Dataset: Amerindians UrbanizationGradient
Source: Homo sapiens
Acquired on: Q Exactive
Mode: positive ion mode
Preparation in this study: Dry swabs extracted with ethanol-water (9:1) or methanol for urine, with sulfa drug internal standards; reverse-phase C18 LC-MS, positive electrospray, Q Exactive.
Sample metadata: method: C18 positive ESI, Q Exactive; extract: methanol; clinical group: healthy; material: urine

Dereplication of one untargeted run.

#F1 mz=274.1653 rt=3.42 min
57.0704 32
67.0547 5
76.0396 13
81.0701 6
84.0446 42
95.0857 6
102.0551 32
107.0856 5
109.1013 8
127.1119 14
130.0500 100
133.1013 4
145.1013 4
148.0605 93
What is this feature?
[M+H]+, C13H23NO5, O=C(CCCCCCC)NC(CCC(=O)O)C(=O)O, Glu-C8:0 [level 2] Stereochemistry is not determined.
Annotated peaks: 148.0605 = C5H10NO4+ | 130.0500 = C5H8NO3+ | 127.1119 = C8H15O+ | 109.1013 = C8H13+ | 102.0551 = C4H8NO2+ | 84.0446 = C4H6NO+ | 67.0547 = C5H7+ | 57.0704 = C4H9+

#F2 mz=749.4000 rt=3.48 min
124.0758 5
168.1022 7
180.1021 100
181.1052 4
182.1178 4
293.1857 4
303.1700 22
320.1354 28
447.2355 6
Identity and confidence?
No annotation.

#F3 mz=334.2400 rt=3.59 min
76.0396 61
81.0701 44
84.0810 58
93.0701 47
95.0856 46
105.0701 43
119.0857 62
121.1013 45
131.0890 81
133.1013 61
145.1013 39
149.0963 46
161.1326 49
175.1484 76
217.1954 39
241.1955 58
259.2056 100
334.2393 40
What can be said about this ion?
Composition C20H32NO3+; not identified further. (p = 0.99).
Annotated peaks: 334.2393 = precursor | 259.2056 = C18H27O+ | 241.1955 = C18H25+ | 217.1954 = C16H25+ | 175.1484 = C13H19+ | 161.1326 = C12H17+ | 149.0963 = C10H13O+ | 145.1013 = C11H13+ | 133.1013 = C10H13+ | 121.1013 = C9H13+ | 119.0857 = C9H11+ | 105.0701 = C8H9+ | 95.0856 = C7H11+ | 93.0701 = C7H9+ | 84.0810 = C5H10N+ | 81.0701 = C6H9+ | 76.0396 = C2H6NO2+

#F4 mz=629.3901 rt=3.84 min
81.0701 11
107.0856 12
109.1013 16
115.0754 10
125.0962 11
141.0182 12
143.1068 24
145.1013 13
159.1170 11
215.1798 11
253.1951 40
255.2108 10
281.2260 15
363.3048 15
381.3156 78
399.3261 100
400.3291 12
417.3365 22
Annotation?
Likely formula C33H56O11 ([M+H]+, ion C33H57O11+). Class: Steroids and steroid derivatives. (p = 0.93).
Annotated peaks: 417.3365 = C27H45O3+ | 399.3261 = C27H43O2+ | 281.2260 = C21H29+ | 255.2108 = C19H27+ | 253.1951 = C19H25+ | 215.1798 = C16H23+ | 159.1170 = C12H15+ | 145.1013 = C11H13+ | 143.1068 = C8H15O2+ | 141.0182 = C6H5O4+ | 125.0962 = C8H13O+ | 115.0754 = C6H11O2+ | 109.1013 = C8H13+ | 107.0856 = C8H11+ | 81.0701 = C6H9+

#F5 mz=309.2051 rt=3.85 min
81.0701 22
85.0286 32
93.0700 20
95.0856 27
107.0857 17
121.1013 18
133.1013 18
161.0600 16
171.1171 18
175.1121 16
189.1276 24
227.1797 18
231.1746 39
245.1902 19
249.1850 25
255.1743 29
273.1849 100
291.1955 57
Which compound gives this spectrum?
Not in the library, but it fragments like 4-acetyloxy-8-(3-oxo-2-pent-2-enylcyclopenten-1-yl)octanoic acid (CCC=CCC1=C(CCCCC(CCC(=O)O)OC(C)=O)CCC1=O) offset by -42.0106 = -C2H2O. That gives C18H28O4 ([M+H]+). The link is tentative.
Annotated peaks: 291.1955 = C18H27O3+ | 273.1849 = C18H25O2+ | 255.1743 = C18H23O+ | 249.1850 = C16H25O2+ | 245.1902 = C17H25O+ | 231.1746 = C16H23O+ | 227.1797 = C17H23+ | 189.1276 = C13H17O+ | 175.1121 = C12H15O+ | 133.1013 = C10H13+ | 121.1013 = C9H13+ | 107.0857 = C8H11+ | 95.0856 = C7H11+ | 93.0700 = C7H9+ | 81.0701 = C6H9+
